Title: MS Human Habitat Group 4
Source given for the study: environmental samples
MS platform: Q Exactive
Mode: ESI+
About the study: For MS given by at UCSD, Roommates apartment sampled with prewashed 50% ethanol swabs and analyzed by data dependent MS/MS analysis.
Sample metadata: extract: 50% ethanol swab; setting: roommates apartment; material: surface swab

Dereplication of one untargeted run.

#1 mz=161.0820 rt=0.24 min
x 79.030, RelativeIntensity 11, ann C4H3N2+ (loss of C4H6N2)
x 92.050, RelativeIntensity 8, ann C6H6N+ (loss of C2H3N3)
x 93.045, RelativeIntensity 51, ann C5H5N2+ (loss of C3H4N2)
x 95.061, RelativeIntensity 16, ann C5H7N2+ (loss of C3H2N2)
x 96.045, RelativeIntensity 20
x 107.061, RelativeIntensity 6, ann C6H7N2+ (loss of C2H2N2)
x 108.056, RelativeIntensity 6, ann C5H6N3+ (loss of C3H3N)
x 111.055, RelativeIntensity 9
x 119.060, RelativeIntensity 19, ann C7H7N2+ (loss of CH2N2)
x 120.056, RelativeIntensity 81, ann C6H6N3+ (loss of C2H3N)
x 121.064, RelativeIntensity 22, ann C6H7N3+•
x 134.071, RelativeIntensity 16, ann C7H8N3+ (loss of HCN)
x 136.050, RelativeIntensity 4
x 161.082, RelativeIntensity 100, ann C8H9N4+ (precursor)
What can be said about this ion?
Composition C8H9N4+; not identified further. Estimated probability 0.97.

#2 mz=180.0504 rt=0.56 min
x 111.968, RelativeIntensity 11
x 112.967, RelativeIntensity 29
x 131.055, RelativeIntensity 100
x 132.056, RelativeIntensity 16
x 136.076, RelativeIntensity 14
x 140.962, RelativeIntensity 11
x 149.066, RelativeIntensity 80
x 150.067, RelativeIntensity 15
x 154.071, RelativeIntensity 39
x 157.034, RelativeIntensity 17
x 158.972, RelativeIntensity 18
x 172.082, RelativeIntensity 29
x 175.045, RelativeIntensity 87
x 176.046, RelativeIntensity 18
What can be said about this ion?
Unknown.

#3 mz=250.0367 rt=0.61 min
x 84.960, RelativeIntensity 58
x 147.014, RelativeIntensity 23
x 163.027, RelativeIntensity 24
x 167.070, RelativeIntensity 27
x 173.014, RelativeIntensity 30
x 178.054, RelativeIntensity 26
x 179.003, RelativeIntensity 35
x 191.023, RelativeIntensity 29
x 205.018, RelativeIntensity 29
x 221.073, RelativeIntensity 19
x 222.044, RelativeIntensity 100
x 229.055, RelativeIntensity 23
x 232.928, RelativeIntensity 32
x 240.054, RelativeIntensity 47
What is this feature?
Unassigned.

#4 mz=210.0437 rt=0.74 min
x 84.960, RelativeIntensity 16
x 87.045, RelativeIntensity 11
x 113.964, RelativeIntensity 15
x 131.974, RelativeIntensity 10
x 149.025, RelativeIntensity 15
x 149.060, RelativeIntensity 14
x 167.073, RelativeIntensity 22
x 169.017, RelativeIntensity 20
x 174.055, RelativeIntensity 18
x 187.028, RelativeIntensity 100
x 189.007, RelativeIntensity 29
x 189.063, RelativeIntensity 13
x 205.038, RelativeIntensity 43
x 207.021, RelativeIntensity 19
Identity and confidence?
Unknown.

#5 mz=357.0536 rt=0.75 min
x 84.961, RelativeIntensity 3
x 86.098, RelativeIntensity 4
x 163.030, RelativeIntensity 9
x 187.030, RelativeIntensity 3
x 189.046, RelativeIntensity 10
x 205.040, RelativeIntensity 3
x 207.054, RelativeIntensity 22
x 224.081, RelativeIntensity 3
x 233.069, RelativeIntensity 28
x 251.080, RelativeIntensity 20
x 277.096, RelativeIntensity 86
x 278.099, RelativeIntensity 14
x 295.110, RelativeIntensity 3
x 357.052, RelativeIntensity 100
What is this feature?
Unknown.

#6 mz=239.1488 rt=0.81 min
x 84.960, RelativeIntensity 4
x 89.060, RelativeIntensity 100, ann C4H9O2+
x 90.063, RelativeIntensity 5
x 107.070, RelativeIntensity 2
x 133.086, RelativeIntensity 47
x 134.089, RelativeIntensity 3
x 151.096, RelativeIntensity 4
x 177.112, RelativeIntensity 5, ann C8H17O4+ (loss of C2H6O2)
x 195.122, RelativeIntensity 13, ann C8H19O5+ (loss of C2H4O)
x 216.950, RelativeIntensity 2
x 217.998, RelativeIntensity 4
x 234.961, RelativeIntensity 3
x 239.149, RelativeIntensity 10, ann C10H23O6+ (precursor)
Annotation?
Composition C10H23O6+; not identified further. May be an in-source fragment. Estimated probability 1.00.

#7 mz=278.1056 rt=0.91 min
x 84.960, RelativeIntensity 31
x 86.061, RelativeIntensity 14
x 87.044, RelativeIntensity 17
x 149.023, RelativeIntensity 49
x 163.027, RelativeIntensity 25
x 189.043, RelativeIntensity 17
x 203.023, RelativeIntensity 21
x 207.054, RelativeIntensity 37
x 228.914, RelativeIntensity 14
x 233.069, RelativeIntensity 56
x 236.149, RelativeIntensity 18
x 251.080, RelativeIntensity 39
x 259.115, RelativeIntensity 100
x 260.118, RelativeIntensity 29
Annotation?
Unknown.

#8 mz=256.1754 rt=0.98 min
x 84.960, RelativeIntensity 3
x 89.060, RelativeIntensity 100, ann C4H9O2+ (*CCOCCO)
x 90.063, RelativeIntensity 6
x 107.070, RelativeIntensity 2
x 133.086, RelativeIntensity 70
x 134.089, RelativeIntensity 5
x 151.096, RelativeIntensity 6, ann C6H15O4+ (*OCCOCCOCCO)
x 177.112, RelativeIntensity 11, ann C8H17O4+ (*CCOCCOCCOCCO)
x 195.123, RelativeIntensity 4, ann C8H19O5+ (*OCCOCCOCCOCCO)
x 216.950, RelativeIntensity 3
x 234.961, RelativeIntensity 3
x 239.149, RelativeIntensity 80, ann C10H23O6+ (loss of NH3)
x 240.152, RelativeIntensity 11
Best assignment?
Best structure, with high confidence: pentaethylene glycol, OCCOCCOCCOCCOCCO (C10H22O6, [M+NH4]+). Estimated probability 0.91.
Candidates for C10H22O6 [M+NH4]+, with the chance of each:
- pentaethylene glycol, OCCOCCOCCOCCOCCO: 91%
- none of these: 9%

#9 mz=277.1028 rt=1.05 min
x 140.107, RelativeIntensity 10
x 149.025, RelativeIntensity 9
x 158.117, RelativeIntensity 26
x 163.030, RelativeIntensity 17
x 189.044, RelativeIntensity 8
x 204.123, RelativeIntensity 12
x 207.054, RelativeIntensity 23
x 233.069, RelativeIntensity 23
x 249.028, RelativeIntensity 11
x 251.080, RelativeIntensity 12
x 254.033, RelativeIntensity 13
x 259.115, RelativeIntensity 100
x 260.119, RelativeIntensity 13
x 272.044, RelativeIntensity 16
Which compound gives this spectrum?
Unknown.

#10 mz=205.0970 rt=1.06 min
x 118.065, RelativeIntensity 8, ann C8H8N+ (loss of C3H5NO2)
x 132.081, RelativeIntensity 4, ann C9H10N+ (loss of C2H3NO2)
x 144.081, RelativeIntensity 11, ann C10H10N+ (loss of CH3NO2)
x 146.060, RelativeIntensity 67, ann C9H8NO+ (loss of C2H5NO)
x 147.063, RelativeIntensity 8
x 159.092, RelativeIntensity 7, ann C10H11N2+ (loss of CH2O2)
x 170.060, RelativeIntensity 4, ann C11H8NO+ (loss of H2O + NH3)
x 188.070, RelativeIntensity 100, ann C11H10NO2+ (loss of NH3)
x 189.074, RelativeIntensity 15
What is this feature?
Tryptophan, C11H12N2O2, [M+H]+, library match (level 2). SMILES c1[nH]c2ccccc2c1CC(N)C(=O)O Ambiguous: O=C(O)CNCc1c[nH]c2ccccc12 fits too.

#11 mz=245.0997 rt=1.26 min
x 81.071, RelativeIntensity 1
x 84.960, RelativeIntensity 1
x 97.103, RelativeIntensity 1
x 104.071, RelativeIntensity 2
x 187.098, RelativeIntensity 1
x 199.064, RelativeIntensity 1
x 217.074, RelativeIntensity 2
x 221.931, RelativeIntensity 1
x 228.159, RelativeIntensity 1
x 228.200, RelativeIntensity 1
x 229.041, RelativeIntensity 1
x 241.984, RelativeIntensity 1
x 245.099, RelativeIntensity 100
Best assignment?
Unassigned.

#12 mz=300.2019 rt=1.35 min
x 87.045, RelativeIntensity 20, ann C4H7O2+
x 89.060, RelativeIntensity 100, ann C4H9O2+ (*CCOCCO)
x 90.063, RelativeIntensity 6
x 131.070, RelativeIntensity 5, ann C6H11O3+
x 133.086, RelativeIntensity 59
x 134.089, RelativeIntensity 5
x 177.112, RelativeIntensity 17
x 195.125, RelativeIntensity 4
x 219.122, RelativeIntensity 8, ann C10H19O5+ (loss of C2H11NO2)
x 237.137, RelativeIntensity 3
x 239.149, RelativeIntensity 4, ann C10H23O6+ (*OCCOCCOCCOCCOCCO)
x 277.075, RelativeIntensity 3
x 283.175, RelativeIntensity 52, ann C12H27O7+ (loss of NH3)
x 284.179, RelativeIntensity 10
Which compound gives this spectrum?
Best structure, with high confidence: Hexaethylene glycol, OCCOCCOCCOCCOCCOCCO (C12H26O7, [M+NH4]+). Likely class: Organooxygen compounds. Estimated probability 0.92.
Candidates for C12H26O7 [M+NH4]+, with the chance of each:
- Hexaethylene glycol, OCCOCCOCCOCCOCCOCCO: 92%
- none of these: 8%

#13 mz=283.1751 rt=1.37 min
x 87.044, RelativeIntensity 2, ann C4H7O2+
x 89.060, RelativeIntensity 100, ann C4H9O2+ (*CCOCCO)
x 90.063, RelativeIntensity 4
x 133.086, RelativeIntensity 57
x 134.089, RelativeIntensity 4
x 151.096, RelativeIntensity 3, ann C6H15O4+ (*OCCOCCOCCO)
x 177.112, RelativeIntensity 11, ann C8H17O4+ (*CCOCCOCCOCCO)
x 195.123, RelativeIntensity 3, ann C8H19O5+ (*OCCOCCOCCOCCO)
x 239.148, RelativeIntensity 39, ann C10H23O6+ (loss of C2H4O)
x 240.152, RelativeIntensity 3
x 283.176, RelativeIntensity 5, ann C12H27O7+ (precursor)
Annotation?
[M+H]+, C12H26O7, OCCOCCOCCOCCOCCOCCO, Hexaethylene glycol [level 2] May be an in-source fragment of 12.

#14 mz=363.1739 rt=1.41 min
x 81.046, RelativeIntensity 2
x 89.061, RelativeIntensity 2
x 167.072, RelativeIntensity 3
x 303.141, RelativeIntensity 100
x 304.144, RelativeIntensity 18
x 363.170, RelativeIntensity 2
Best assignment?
No confident match or formula.

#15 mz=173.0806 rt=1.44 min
x 81.070, RelativeIntensity 80, ann C6H9+ (loss of C2H4O4)
x 83.050, RelativeIntensity 24, ann C5H7O+ (loss of C3H6O3)
x 87.045, RelativeIntensity 31, ann C4H7O2+ (loss of C4H6O2)
x 101.060, RelativeIntensity 19, ann C5H9O2+ (loss of C3H4O2)
x 109.065, RelativeIntensity 75, ann C7H9O+ (loss of CH2O2 + H2O)
x 111.044, RelativeIntensity 60, ann C6H7O2+ (loss of C2H6O2)
x 127.075, RelativeIntensity 77, ann C7H11O2+ (loss of CH2O2)
x 128.107, RelativeIntensity 24
x 137.060, RelativeIntensity 100, ann C8H9O2+ (loss of 2 H2O)
x 149.940, RelativeIntensity 29
x 155.070, RelativeIntensity 55, ann C8H11O3+ (loss of H2O)
x 156.101, RelativeIntensity 20
x 156.138, RelativeIntensity 36
x 173.081, RelativeIntensity 98, ann C8H13O4+ (precursor)
Identity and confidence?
Composition C8H13O4+; not identified further. Estimated probability 0.96.

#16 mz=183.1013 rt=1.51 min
x 93.070, RelativeIntensity 35, ann C7H9+ (loss of C3H6O3)
x 95.086, RelativeIntensity 38, ann C7H11+ (loss of C3H4O3)
x 97.065, RelativeIntensity 37, ann C6H9O+ (loss of C4H6O2)
x 99.044, RelativeIntensity 50, ann C5H7O2+ (loss of C5H8O)
x 113.964, RelativeIntensity 47
x 119.086, RelativeIntensity 20, ann C9H11+ (loss of CH2O2 + H2O)
x 123.080, RelativeIntensity 57, ann C8H11O+ (loss of C2H4O2)
x 125.060, RelativeIntensity 100, ann C7H9O2+ (loss of C3H6O)
x 131.974, RelativeIntensity 24
x 137.096, RelativeIntensity 60, ann C9H13O+ (loss of CH2O2)
x 147.080, RelativeIntensity 23, ann C10H11O+ (loss of 2 H2O)
x 155.106, RelativeIntensity 24, ann C9H15O2+ (loss of CO)
x 165.091, RelativeIntensity 83, ann C10H13O2+ (loss of H2O)
x 183.101, RelativeIntensity 49, ann C10H15O3+ (precursor)
Identity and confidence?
Composition C10H15O3+; not identified further. Estimated probability 1.00.

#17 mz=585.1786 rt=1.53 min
x 123.044, RelativeIntensity 40, ann C7H7O2+
x 139.039, RelativeIntensity 100, ann C7H7O3+
x 140.044, RelativeIntensity 7
x 147.036, RelativeIntensity 2
x 147.046, RelativeIntensity 11
x 151.040, RelativeIntensity 4
x 165.055, RelativeIntensity 23, ann C9H9O3+
x 169.051, RelativeIntensity 3
x 202.155, RelativeIntensity 2
x 207.067, RelativeIntensity 6
x 253.073, RelativeIntensity 2
x 271.084, RelativeIntensity 3
x 291.086, RelativeIntensity 50, ann C15H15O6+
x 292.094, RelativeIntensity 11, ann C15H16O6+•
What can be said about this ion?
Composition C26H33O15+; not identified further. Estimated probability 1.00.

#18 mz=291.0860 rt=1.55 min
x 119.049, RelativeIntensity 2, ann C8H7O+
x 123.044, RelativeIntensity 47, ann C7H7O2+
x 124.047, RelativeIntensity 4
x 139.039, RelativeIntensity 100, ann C7H7O3+
x 140.042, RelativeIntensity 9
x 147.044, RelativeIntensity 17, ann C9H7O2+
x 151.039, RelativeIntensity 2, ann C8H7O3+
x 161.059, RelativeIntensity 5, ann C10H9O2+
x 165.054, RelativeIntensity 18, ann C9H9O3+
x 166.058, RelativeIntensity 2
x 179.070, RelativeIntensity 3, ann C10H11O3+
x 207.065, RelativeIntensity 10, ann C11H11O4+ (loss of C4H4O2)
x 291.086, RelativeIntensity 6, ann C15H15O6+ (precursor)
Which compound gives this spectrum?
[M+H]+, C15H14O6, OC1Cc2c(O)cc(O)cc2OC1c1ccc(O)c(O)c1, epicatechin [level 2] Alternative with the same formula: 3`,4,4`,5,7-Pentahydroxyflavan (Oc1cc(O)c2c(c1)OC(c1ccc(O)c(O)c1)CC2O). Co-elutes with 17, which gives this ion as a fragment: possibly formed in the source.

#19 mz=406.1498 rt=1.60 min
x 87.045, RelativeIntensity 7, ann C4H7O2+
x 104.071, RelativeIntensity 25, ann C4H10NO2+
x 123.044, RelativeIntensity 13, ann C7H7O2+
x 139.039, RelativeIntensity 13, ann C7H7O3+
x 147.044, RelativeIntensity 8, ann C9H7O2+
x 151.039, RelativeIntensity 47, ann C8H7O3+
x 152.044, RelativeIntensity 4
x 165.055, RelativeIntensity 6, ann C9H9O3+
x 181.052, RelativeIntensity 5
x 285.075, RelativeIntensity 5, ann C16H13O5+
x 303.053, RelativeIntensity 5
x 303.086, RelativeIntensity 100, ann C16H15O6+
x 304.089, RelativeIntensity 22
x 347.167, RelativeIntensity 18
What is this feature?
C20H24NO8+; most likely C20H23NO8 as [M+H]+. No structure assigned. Estimated probability 0.95.
Candidates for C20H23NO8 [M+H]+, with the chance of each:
- O=C(O)CCCNCc1c(O)cc(O)c2c1OC(c1ccc(O)c(O)c1)C(O)C2 (in silico): 20%
- none of these: 80%

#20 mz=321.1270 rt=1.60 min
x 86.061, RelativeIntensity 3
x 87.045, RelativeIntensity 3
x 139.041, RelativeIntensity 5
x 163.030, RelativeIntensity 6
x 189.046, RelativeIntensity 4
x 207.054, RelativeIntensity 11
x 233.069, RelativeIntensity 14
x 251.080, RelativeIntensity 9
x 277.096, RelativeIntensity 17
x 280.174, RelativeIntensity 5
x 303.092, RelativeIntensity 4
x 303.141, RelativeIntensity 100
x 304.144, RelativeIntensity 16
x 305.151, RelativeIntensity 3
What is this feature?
No confident match or formula.

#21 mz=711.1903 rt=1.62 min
x 123.044, RelativeIntensity 44, ann C7H7O2+
x 127.039, RelativeIntensity 100, ann C6H7O3+
x 135.046, RelativeIntensity 27
x 139.039, RelativeIntensity 86, ann C7H7O3+
x 163.039, RelativeIntensity 66, ann C9H7O3+
x 247.059, RelativeIntensity 41, ann C13H11O5+
x 271.060, RelativeIntensity 33, ann C15H11O5+
x 275.058, RelativeIntensity 27
x 287.055, RelativeIntensity 39, ann C15H11O6+
x 289.070, RelativeIntensity 44, ann C15H13O6+
x 291.086, RelativeIntensity 46, ann C15H15O6+
x 301.072, RelativeIntensity 29, ann C16H13O6+
x 409.092, RelativeIntensity 36, ann C22H17O8+
x 427.109, RelativeIntensity 24, ann C15H23O14+
What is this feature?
C35H35O16+; most likely C35H34O16 as [M+H]+. No structure assigned. Estimated probability 0.97.
Candidates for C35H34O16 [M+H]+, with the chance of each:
- Oc1cc(O)c2c(c1)OC(c1ccc(O)c(O)c1)C(OC1OCC(O)C(O)C1O)C2c1c(O)cc(O)c2c1OC(c1ccc(O)c(O)c1)C(O)C2 (in silico): 16%
- Oc1cc(O)c2c(c1)OC(c1ccc(O)c(O)c1)C(O)C2c1c(OC2OCC(O)C(O)C2O)cc(O)c2c1OC(c1ccc(O)c(O)c1)C(O)C2: 6%
- none of these: 78%

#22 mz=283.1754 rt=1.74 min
x 87.045, RelativeIntensity 3, ann C4H7O2+
x 89.060, RelativeIntensity 100, ann C4H9O2+
x 90.063, RelativeIntensity 4
x 103.039, RelativeIntensity 3
x 133.086, RelativeIntensity 64
x 134.089, RelativeIntensity 4
x 151.096, RelativeIntensity 5, ann C6H15O4+
x 177.112, RelativeIntensity 11, ann C8H17O4+
x 195.122, RelativeIntensity 4, ann C8H19O5+ (loss of C4H8O2)
x 225.090, RelativeIntensity 6
x 239.149, RelativeIntensity 55, ann C10H23O6+ (loss of C2H4O)
x 240.152, RelativeIntensity 5
x 253.086, RelativeIntensity 13
x 267.144, RelativeIntensity 9
Annotation?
C12H26O7, [M+H]+: Hexaethylene glycol or an isomer (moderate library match). OCCOCCOCCOCCOCCOCCO

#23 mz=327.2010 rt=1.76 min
x 87.045, RelativeIntensity 4
x 89.060, RelativeIntensity 100, ann C4H9O2+
x 90.063, RelativeIntensity 6
x 103.039, RelativeIntensity 3
x 107.071, RelativeIntensity 3
x 133.086, RelativeIntensity 60
x 134.089, RelativeIntensity 5
x 177.112, RelativeIntensity 14, ann C8H17O4+
x 239.149, RelativeIntensity 2
x 283.175, RelativeIntensity 14, ann C12H27O7+ (loss of C2H4O)
x 327.204, RelativeIntensity 7, ann C14H31O8+ (precursor)
Identity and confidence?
Composition C14H31O8+; not identified further. Estimated probability 1.00.

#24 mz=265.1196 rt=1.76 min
x 83.061, RelativeIntensity 3, ann C4H7N2+
x 84.045, RelativeIntensity 18, ann C4H6NO+
x 89.060, RelativeIntensity 24
x 91.055, RelativeIntensity 14, ann C7H7+
x 101.071, RelativeIntensity 4, ann C4H9N2O+
x 129.066, RelativeIntensity 13, ann C5H9N2O2+
x 130.050, RelativeIntensity 100, ann C5H8NO3+
x 131.053, RelativeIntensity 7
x 133.086, RelativeIntensity 15
x 136.076, RelativeIntensity 16, ann C8H10NO+
x 147.076, RelativeIntensity 12, ann C5H11N2O3+
x 153.055, RelativeIntensity 4
x 185.081, RelativeIntensity 5
x 239.149, RelativeIntensity 6
What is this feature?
Formula C13H16N2O4, ion [M+H]+. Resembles Phenylacetylglutamine (C(CC(NC(=O)Cc1ccccc1)C(=O)O)C(N)=O) but not peak for peak; possibly an isomer.

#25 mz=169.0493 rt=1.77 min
x 81.070, RelativeIntensity 11, ann C6H9+ (loss of C2O4)
x 95.086, RelativeIntensity 9
x 107.086, RelativeIntensity 11
x 109.029, RelativeIntensity 34, ann C6H5O2+ (loss of C2H4O2)
x 109.065, RelativeIntensity 17
x 111.044, RelativeIntensity 25, ann C6H7O2+ (loss of C2H2O2)
x 123.080, RelativeIntensity 12
x 125.060, RelativeIntensity 12, ann C7H9O2+ (loss of CO2)
x 126.031, RelativeIntensity 18, ann C6H6O3+•
x 141.054, RelativeIntensity 100, ann C7H9O3+ (loss of CO)
x 151.039, RelativeIntensity 9, ann C8H7O3+ (loss of H2O)
x 152.143, RelativeIntensity 10
x 155.034, RelativeIntensity 14, ann C7H7O4+ (loss of CH2)
x 169.049, RelativeIntensity 88, ann C8H9O4+ (precursor)
What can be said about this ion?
Composition C8H9O4+; not identified further. Estimated probability 1.00.

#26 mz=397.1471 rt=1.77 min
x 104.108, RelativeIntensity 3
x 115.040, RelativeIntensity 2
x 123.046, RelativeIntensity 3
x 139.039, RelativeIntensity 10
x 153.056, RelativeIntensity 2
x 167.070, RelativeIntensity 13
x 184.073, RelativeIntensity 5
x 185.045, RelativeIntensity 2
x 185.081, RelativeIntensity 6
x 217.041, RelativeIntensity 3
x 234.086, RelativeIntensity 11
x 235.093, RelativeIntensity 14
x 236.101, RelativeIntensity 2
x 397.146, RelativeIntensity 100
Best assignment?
Not annotated.

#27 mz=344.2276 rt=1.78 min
x 87.045, RelativeIntensity 3
x 89.060, RelativeIntensity 100, ann C4H9O2+ (*CCOCCO)
x 90.063, RelativeIntensity 5
x 133.086, RelativeIntensity 74
x 134.089, RelativeIntensity 6
x 177.112, RelativeIntensity 19, ann C8H17O4+ (*CCOCCOCCOCCO)
x 221.138, RelativeIntensity 3
x 239.149, RelativeIntensity 3
x 283.175, RelativeIntensity 3
x 327.201, RelativeIntensity 37, ann C14H31O8+ (loss of NH3)
x 328.204, RelativeIntensity 8
Identity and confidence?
Best structure, with high confidence: heptaethylene glycol, OCCOCCOCCOCCOCCOCCOCCO (C14H30O8, [M+NH4]+). Estimated probability 0.96.
Candidates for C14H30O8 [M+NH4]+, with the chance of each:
- heptaethylene glycol, OCCOCCOCCOCCOCCOCCOCCO: 96%
- none of these: 4%

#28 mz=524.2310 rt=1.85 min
x 85.029, RelativeIntensity 6, ann C4H5O2+
x 97.030, RelativeIntensity 6
x 115.039, RelativeIntensity 8, ann C5H7O3+
x 133.050, RelativeIntensity 6, ann C5H9O4+
x 153.054, RelativeIntensity 9, ann C8H9O3+
x 163.075, RelativeIntensity 8, ann C10H11O2+
x 167.070, RelativeIntensity 10, ann C9H11O3+
x 185.081, RelativeIntensity 82, ann C9H13O4+
x 186.084, RelativeIntensity 7
x 195.101, RelativeIntensity 100, ann C11H15O3+
x 196.105, RelativeIntensity 12
x 209.081, RelativeIntensity 12, ann C11H13O4+
x 227.091, RelativeIntensity 9, ann C11H15O5+
x 281.102, RelativeIntensity 10, ann C14H17O6+
Annotation?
C22H38NO13+; most likely C22H34O13 as [M+NH4]+. No structure assigned. Estimated probability 0.99.

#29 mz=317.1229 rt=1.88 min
x 167.070, RelativeIntensity 25, ann C9H11O3+
x 178.062, RelativeIntensity 17, ann C10H10O3+•
x 182.057, RelativeIntensity 29, ann C9H10O4+•
x 185.081, RelativeIntensity 26, ann C9H13O4+
x 194.057, RelativeIntensity 100, ann C10H10O4+•
x 195.062, RelativeIntensity 16
x 197.081, RelativeIntensity 73, ann C10H13O4+
x 209.081, RelativeIntensity 77, ann C11H13O4+
x 221.080, RelativeIntensity 15, ann C12H13O4+ (loss of C2H8O4)
x 227.091, RelativeIntensity 17, ann C11H15O5+ (loss of C3H6O3)
x 235.096, RelativeIntensity 16, ann C13H15O4+ (loss of CH6O4)
x 251.091, RelativeIntensity 20, ann C13H15O5+ (loss of CH6O3)
x 263.091, RelativeIntensity 46, ann C14H15O5+ (loss of 3 H2O)
x 281.101, RelativeIntensity 26, ann C14H17O6+ (loss of 2 H2O)
Which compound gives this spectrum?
C14H21O8+; most likely C14H20O8 as [M+H]+. No structure assigned. Estimated probability 0.97.

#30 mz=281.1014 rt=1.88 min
x 81.034, RelativeIntensity 73, ann C5H5O+
x 87.045, RelativeIntensity 15, ann C4H7O2+
x 89.060, RelativeIntensity 97, ann C4H9O2+
x 133.086, RelativeIntensity 45
x 177.112, RelativeIntensity 20
x 191.070, RelativeIntensity 16, ann C11H11O3+ (loss of C3H6O3)
x 204.078, RelativeIntensity 24, ann C12H12O3+•
x 209.080, RelativeIntensity 19, ann C11H13O4+ (loss of C3H4O2)
x 220.073, RelativeIntensity 18, ann C12H12O4+•
x 221.081, RelativeIntensity 56, ann C12H13O4+ (loss of C2H4O2)
x 235.096, RelativeIntensity 27, ann C13H15O4+ (loss of CH2O2)
x 263.091, RelativeIntensity 100, ann C14H15O5+ (loss of H2O)
x 264.095, RelativeIntensity 19
x 281.106, RelativeIntensity 28
What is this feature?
Composition C14H17O6+; not identified further. Estimated probability 0.99.

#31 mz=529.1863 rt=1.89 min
x 89.061, RelativeIntensity 1, ann C4H9O2+
x 127.039, RelativeIntensity 1, ann C6H7O3+
x 167.071, RelativeIntensity 1
x 184.075, RelativeIntensity 1
x 205.050, RelativeIntensity 4, ann C11H9O4+
x 231.008, RelativeIntensity 1
x 234.089, RelativeIntensity 3, ann C13H14O4+•
x 235.096, RelativeIntensity 1, ann C13H15O4+
x 317.084, RelativeIntensity 15, ann C11H18NaO9+
x 318.092, RelativeIntensity 3
x 382.311, RelativeIntensity 1
x 397.152, RelativeIntensity 3
x 450.230, RelativeIntensity 6
x 529.188, RelativeIntensity 100, ann C22H34NaO13+ (precursor)
Identity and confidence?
C22H34NaO13+; most likely C22H34O13 as [M+Na]+. No structure assigned. Estimated probability 0.90.

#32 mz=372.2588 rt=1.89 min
x 87.045, RelativeIntensity 19, ann C4H7O2+
x 89.060, RelativeIntensity 100, ann C4H9O2+
x 90.063, RelativeIntensity 4
x 103.039, RelativeIntensity 4
x 131.070, RelativeIntensity 6, ann C6H11O3+
x 133.086, RelativeIntensity 92
x 134.089, RelativeIntensity 8
x 177.112, RelativeIntensity 29, ann C8H17O4+
x 221.138, RelativeIntensity 6
x 239.148, RelativeIntensity 6, ann C10H23O6+
x 283.175, RelativeIntensity 5, ann C12H27O7+ (loss of C4H11NO)
x 327.201, RelativeIntensity 92, ann C14H31O8+ (loss of C2H7N)
x 328.204, RelativeIntensity 18
x 372.259, RelativeIntensity 14, ann C16H38NO8+ (precursor)
Which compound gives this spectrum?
C16H38NO8+; most likely C16H34O8 as [M+NH4]+. No structure assigned. Estimated probability 0.94.
Candidates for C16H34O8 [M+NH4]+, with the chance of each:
- CCOCCOCCOCCOCCOCCOCCOCCO: 20%
- none of these: 80%

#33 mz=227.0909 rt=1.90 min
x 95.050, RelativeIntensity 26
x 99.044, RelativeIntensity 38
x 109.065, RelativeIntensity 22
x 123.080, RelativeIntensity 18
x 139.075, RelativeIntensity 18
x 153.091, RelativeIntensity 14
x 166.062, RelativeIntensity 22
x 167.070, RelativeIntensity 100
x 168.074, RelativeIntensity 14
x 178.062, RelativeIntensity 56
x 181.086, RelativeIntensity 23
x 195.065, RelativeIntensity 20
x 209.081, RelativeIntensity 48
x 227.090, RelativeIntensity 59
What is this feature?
No annotation.
